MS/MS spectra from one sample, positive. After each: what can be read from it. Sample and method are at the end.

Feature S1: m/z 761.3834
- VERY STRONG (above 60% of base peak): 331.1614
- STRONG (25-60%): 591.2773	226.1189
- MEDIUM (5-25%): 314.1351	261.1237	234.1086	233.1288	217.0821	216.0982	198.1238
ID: Ion C35H53N8O11+, likely [M+H]+ of C35H52N8O11; structure open. tR 2.8 min.
Peak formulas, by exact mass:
198.1238: C9H16N3O2+
216.0982: C8H14N3O4+
217.0821: C8H13N2O5+
226.1189: C10H16N3O3+
233.1288: C13H17N2O2+
234.1086: C8H16N3O5+
261.1237: C14H17N2O3+
591.2773: C27H39N6O9+

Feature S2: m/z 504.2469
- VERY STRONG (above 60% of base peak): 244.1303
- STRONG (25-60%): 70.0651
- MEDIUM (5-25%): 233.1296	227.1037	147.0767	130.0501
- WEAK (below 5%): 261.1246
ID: Ion formula C24H34N5O7+; adduct and structure open. tR 2.8 min.
Peak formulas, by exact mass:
70.0651: C4H8N+
130.0501: C5H8NO3+
147.0767: C5H11N2O3+
227.1037: C10H15N2O4+
233.1296: C13H17N2O2+
244.1303: C10H18N3O4+

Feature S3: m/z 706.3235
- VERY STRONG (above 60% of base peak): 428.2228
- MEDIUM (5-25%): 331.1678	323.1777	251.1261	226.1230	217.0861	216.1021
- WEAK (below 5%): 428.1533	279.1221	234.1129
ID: Ion C32H48N7O9S+, likely [M+H]+ of C32H47N7O9S; structure open. tR 3.1 min.
Peak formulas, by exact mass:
251.1261: C10H15N6O2+
279.1221: C15H19O5+
Possible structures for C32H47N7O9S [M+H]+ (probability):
CSCCC(N)C(=O)NC(Cc1ccccc1)C(=O)N1CCCC1C(=O)N1CCCC1C(=O)NC(CCC(N)=O)C(=O)NC(CO)C(=O)O (in silico), p=0.19
something else, p=0.81

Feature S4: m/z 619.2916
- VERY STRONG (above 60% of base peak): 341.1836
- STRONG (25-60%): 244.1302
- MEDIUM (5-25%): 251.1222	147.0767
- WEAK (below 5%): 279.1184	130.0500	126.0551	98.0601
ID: Ion C29H43N6O7S+, likely [M+H]+ of C29H42N6O7S; structure open. tR 3.0 min.
Peak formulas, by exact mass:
130.0500: C5H8NO3+
147.0767: C5H11N2O3+
244.1302: C10H18N3O4+
251.1222: C13H19N2OS+
Possible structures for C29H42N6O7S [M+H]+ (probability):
CSCCC(N)C(=O)NC(Cc1ccccc1)C(=O)N1CCCC1C(=O)N1CCCC1C(=O)NC(CCC(N)=O)C(=O)O (in silico), p=0.23
something else, p=0.77

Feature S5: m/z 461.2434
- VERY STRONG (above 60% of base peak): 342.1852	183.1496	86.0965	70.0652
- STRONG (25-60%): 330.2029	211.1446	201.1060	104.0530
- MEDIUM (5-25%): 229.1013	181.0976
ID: Ion C20H37N4O6S+, likely [M+H]+ of C20H36N4O6S; structure open. tR 2.9 min.
Peak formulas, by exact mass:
70.0652: C4H8N+
86.0965: C5H12N+
104.0530: C4H10NS+
181.0976: C9H13N2O2+
183.1496: C10H19N2O+
201.1060: C9H17N2OS+
211.1446: C11H19N2O2+
330.2029: C15H28N3O5+
342.1852: C16H28N3O3S+

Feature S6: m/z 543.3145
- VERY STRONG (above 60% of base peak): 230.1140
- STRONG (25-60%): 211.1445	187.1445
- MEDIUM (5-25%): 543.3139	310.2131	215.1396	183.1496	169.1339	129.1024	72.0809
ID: Ion C24H43N6O8+, likely [M+H]+ of C24H42N6O8; structure open. tR 2.8 min.
Peak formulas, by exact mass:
72.0809: C4H10N+
129.1024: C6H13N2O+
169.1339: C9H17N2O+
183.1496: C10H19N2O+
187.1445: C9H19N2O2+
211.1445: C11H19N2O2+
215.1396: C10H19N2O3+
230.1140: C9H16N3O4+
310.2131: C16H28N3O3+
543.3139: C24H43N6O8+ (precursor)

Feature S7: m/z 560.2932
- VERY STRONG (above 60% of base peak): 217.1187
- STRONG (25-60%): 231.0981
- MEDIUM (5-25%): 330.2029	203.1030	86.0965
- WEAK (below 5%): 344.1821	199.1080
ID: Ion C24H42N5O10+, likely [M+H]+ of C24H41N5O10; structure open. tR 2.8 min.
Peak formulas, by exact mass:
86.0965: C5H12N+
203.1030: C8H15N2O4+
217.1187: C9H17N2O4+
231.0981: C9H15N2O5+
330.2029: C15H28N3O5+
Possible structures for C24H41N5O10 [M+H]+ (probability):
CCC(C)C(NC(=O)C(CCC(=O)O)NC(=O)C(N)C(C)O)C(=O)N1CCCC1C(=O)NC(C(=O)O)C(C)O (in silico), p=0.12
CC(C)CC(NC(=O)C(CCC(=O)O)NC(=O)C(N)C(C)O)C(=O)N1CCCC1C(=O)NC(C(=O)O)C(C)O (in silico), p=0.07
something else, p=0.81

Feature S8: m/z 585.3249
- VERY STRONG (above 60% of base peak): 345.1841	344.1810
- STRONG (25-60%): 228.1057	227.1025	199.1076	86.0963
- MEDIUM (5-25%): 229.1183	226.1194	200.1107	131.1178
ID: Ion C26H45N6O9+, likely [M+H]+ of C26H44N6O9; structure open. tR 3.1 min.
Peak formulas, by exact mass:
86.0963: C5H12N+
131.1178: C6H15N2O+
199.1076: C9H15N2O3+
226.1194: C10H16N3O3+
227.1025: C10H15N2O4+
229.1183: C10H17N2O4+
344.1810: C15H26N3O6+

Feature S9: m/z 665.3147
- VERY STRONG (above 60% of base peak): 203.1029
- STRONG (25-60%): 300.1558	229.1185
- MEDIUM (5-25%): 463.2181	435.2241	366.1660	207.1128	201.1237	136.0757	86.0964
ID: Ion C30H45N6O11+, likely [M+H]+ of C30H44N6O11; structure open. Likely class: Polypeptides. tR 2.8 min.
Peak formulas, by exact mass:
86.0964: C5H12N+
136.0757: C8H10NO+
201.1237: C9H17N2O3+
203.1029: C8H15N2O4+
207.1128: C11H15N2O2+
229.1185: C10H17N2O4+
300.1558: C13H22N3O5+
366.1660: C17H24N3O6+
Possible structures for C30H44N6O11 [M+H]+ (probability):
CC(C)CC(N)C(=O)NC(CC(=O)O)C(=O)NC(C)C(=O)NC(Cc1ccc(O)cc1)C(=O)N1CCCC1C(=O)NC(CO)C(=O)O (in silico), p=0.17
something else, p=0.83

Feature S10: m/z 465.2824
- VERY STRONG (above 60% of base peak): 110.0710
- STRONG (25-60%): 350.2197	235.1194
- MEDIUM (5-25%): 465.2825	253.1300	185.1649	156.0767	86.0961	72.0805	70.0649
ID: Ion C22H37N6O5+, likely [M+H]+ of C22H36N6O5; structure open. tR 3.1 min.
Peak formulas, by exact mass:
70.0649: C4H8N+
72.0805: C4H10N+
86.0961: C5H12N+
110.0710: C5H8N3+
156.0767: C6H10N3O2+
185.1649: C10H21N2O+
235.1194: C11H15N4O2+
253.1300: C11H17N4O3+
350.2197: C17H28N5O3+
465.2825: C22H37N6O5+ (precursor)

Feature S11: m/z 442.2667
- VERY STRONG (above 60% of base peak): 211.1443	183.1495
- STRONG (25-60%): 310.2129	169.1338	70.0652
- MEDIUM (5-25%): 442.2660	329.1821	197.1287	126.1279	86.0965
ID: Ion C20H36N5O6+, likely [M+H]+ of C20H35N5O6; structure open. Likely class: Polypeptides. tR 2.8 min.
Peak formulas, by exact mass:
70.0652: C4H8N+
86.0965: C5H12N+
126.1279: C8H16N+
169.1338: C9H17N2O+
183.1495: C10H19N2O+
197.1287: C10H17N2O2+
211.1443: C11H19N2O2+
310.2129: C16H28N3O3+
329.1821: C14H25N4O5+
442.2660: C20H36N5O6+ (precursor)

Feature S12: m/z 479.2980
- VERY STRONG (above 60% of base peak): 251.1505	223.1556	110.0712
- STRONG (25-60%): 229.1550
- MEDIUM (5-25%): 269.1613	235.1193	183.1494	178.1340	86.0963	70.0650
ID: Ion C23H39N6O5+, likely [M+H]+ of C23H38N6O5; structure open. Likely class: Polypeptides. tR 3.1 min.
Peak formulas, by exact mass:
70.0650: C4H8N+
86.0963: C5H12N+
110.0712: C5H8N3+
178.1340: C10H16N3+
183.1494: C10H19N2O+
223.1556: C11H19N4O+
229.1550: C11H21N2O3+
235.1193: C11H15N4O2+
251.1505: C12H19N4O2+
269.1613: C12H21N4O3+

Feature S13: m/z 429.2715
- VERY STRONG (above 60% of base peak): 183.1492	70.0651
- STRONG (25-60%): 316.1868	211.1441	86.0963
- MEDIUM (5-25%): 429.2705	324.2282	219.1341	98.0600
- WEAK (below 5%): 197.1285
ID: Level 3: related to the [M+H]+ ion of diprotin A, CCC(C)C(N)C(=O)N1CCCC1C(=O)NC(C(=O)O)C(C)CC, with +C3H5NO2 (+87.0320 Da). So [M+H]+ of C20H36N4O6. The formula is firmer than the structure. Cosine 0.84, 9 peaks. tR 2.9 min.
Peak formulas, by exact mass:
70.0651: C4H8N+
86.0963: C5H12N+
98.0600: C5H8NO+
183.1492: C10H19N2O+
211.1441: C11H19N2O2+
219.1341: C9H19N2O4+
316.1868: C14H26N3O5+
429.2705: C20H37N4O6+ (precursor)

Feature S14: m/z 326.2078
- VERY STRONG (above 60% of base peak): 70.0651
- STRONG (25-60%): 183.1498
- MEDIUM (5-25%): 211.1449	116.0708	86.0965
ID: Ion formula C16H28N3O4+; adduct and structure open. tR 2.9 min.
Peak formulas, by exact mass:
70.0651: C4H8N+
86.0965: C5H12N+
116.0708: C5H10NO2+
183.1498: C10H19N2O+
211.1449: C11H19N2O2+

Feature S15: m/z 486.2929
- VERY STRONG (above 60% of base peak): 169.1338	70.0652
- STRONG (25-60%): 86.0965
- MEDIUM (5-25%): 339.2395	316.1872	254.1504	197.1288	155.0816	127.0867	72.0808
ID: Ion C22H40N5O7+, likely [M+H]+ of C22H39N5O7; structure open. Likely class: Polypeptides. tR 3.0 min.
Peak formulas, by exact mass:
70.0652: C4H8N+
72.0808: C4H10N+
86.0965: C5H12N+
127.0867: C6H11N2O+
155.0816: C7H11N2O2+
169.1338: C9H17N2O+
197.1288: C10H17N2O2+
254.1504: C12H20N3O3+
316.1872: C14H26N3O5+

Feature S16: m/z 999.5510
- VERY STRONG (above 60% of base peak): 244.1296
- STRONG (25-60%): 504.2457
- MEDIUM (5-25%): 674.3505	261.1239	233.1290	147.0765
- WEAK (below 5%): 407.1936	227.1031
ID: Unassigned. tR 2.9 min.

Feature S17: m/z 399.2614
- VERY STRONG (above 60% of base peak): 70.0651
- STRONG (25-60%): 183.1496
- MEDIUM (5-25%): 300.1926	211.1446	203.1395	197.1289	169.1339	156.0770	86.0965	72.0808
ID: Ion C19H35N4O5+, likely [M+H]+ of C19H34N4O5; structure open. Likely class: Polypeptides. tR 3.0 min.
Peak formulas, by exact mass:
70.0651: C4H8N+
72.0808: C4H10N+
86.0965: C5H12N+
156.0770: C6H10N3O2+
169.1339: C9H17N2O+
183.1496: C10H19N2O+
197.1289: C10H17N2O2+
203.1395: C9H19N2O3+
211.1446: C11H19N2O2+
300.1926: C14H26N3O4+ (C5H9NO lost)

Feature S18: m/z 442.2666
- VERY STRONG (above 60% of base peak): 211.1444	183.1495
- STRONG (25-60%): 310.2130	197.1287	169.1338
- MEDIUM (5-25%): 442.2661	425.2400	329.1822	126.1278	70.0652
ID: Ion C20H36N5O6+, likely [M+H]+ of C20H35N5O6; structure open. tR 2.9 min.
Peak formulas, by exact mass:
70.0652: C4H8N+
126.1278: C8H16N+
169.1338: C9H17N2O+
183.1495: C10H19N2O+
197.1287: C10H17N2O2+
211.1444: C11H19N2O2+
310.2130: C16H28N3O3+
329.1822: C14H25N4O5+
425.2400: C20H33N4O6+ (NH3 lost)
442.2661: C20H36N5O6+ (precursor)

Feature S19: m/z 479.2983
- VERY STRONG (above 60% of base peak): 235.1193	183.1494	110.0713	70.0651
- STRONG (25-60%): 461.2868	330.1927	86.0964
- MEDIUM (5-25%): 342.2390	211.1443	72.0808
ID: Ion C23H39N6O5+, likely [M+H]+ of C23H38N6O5; structure open. tR 3.0 min.
Peak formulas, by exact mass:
70.0651: C4H8N+
72.0808: C4H10N+
86.0964: C5H12N+
110.0713: C5H8N3+
183.1494: C10H19N2O+
211.1443: C11H19N2O2+
235.1193: C11H15N4O2+
330.1927: C17H24N5O2+
342.2390: C17H32N3O4+
461.2868: C23H37N6O4+ (H2O lost)

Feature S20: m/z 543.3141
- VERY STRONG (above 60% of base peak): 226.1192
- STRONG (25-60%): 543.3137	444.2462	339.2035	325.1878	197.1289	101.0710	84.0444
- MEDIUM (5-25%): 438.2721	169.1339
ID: Ion C24H43N6O8+, likely [M+H]+ of C24H42N6O8; structure open. Likely class: Polypeptides. tR 2.9 min.
Peak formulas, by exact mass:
84.0444: C4H6NO+
101.0710: C4H9N2O+
169.1339: C9H17N2O+
197.1289: C10H17N2O2+
226.1192: C10H16N3O3+
325.1878: C15H25N4O4+
339.2035: C16H27N4O4+
438.2721: C21H36N5O5+
444.2462: C19H34N5O7+ (C5H9NO lost)
543.3137: C24H43N6O8+ (precursor)

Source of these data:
Organism or sample type: Escherichia coli
Acquired on: Orbitrap ID-X
Method: Orbitrap ID-X LC-MS/MS
Medium: LB
Extract: XAD resin
Data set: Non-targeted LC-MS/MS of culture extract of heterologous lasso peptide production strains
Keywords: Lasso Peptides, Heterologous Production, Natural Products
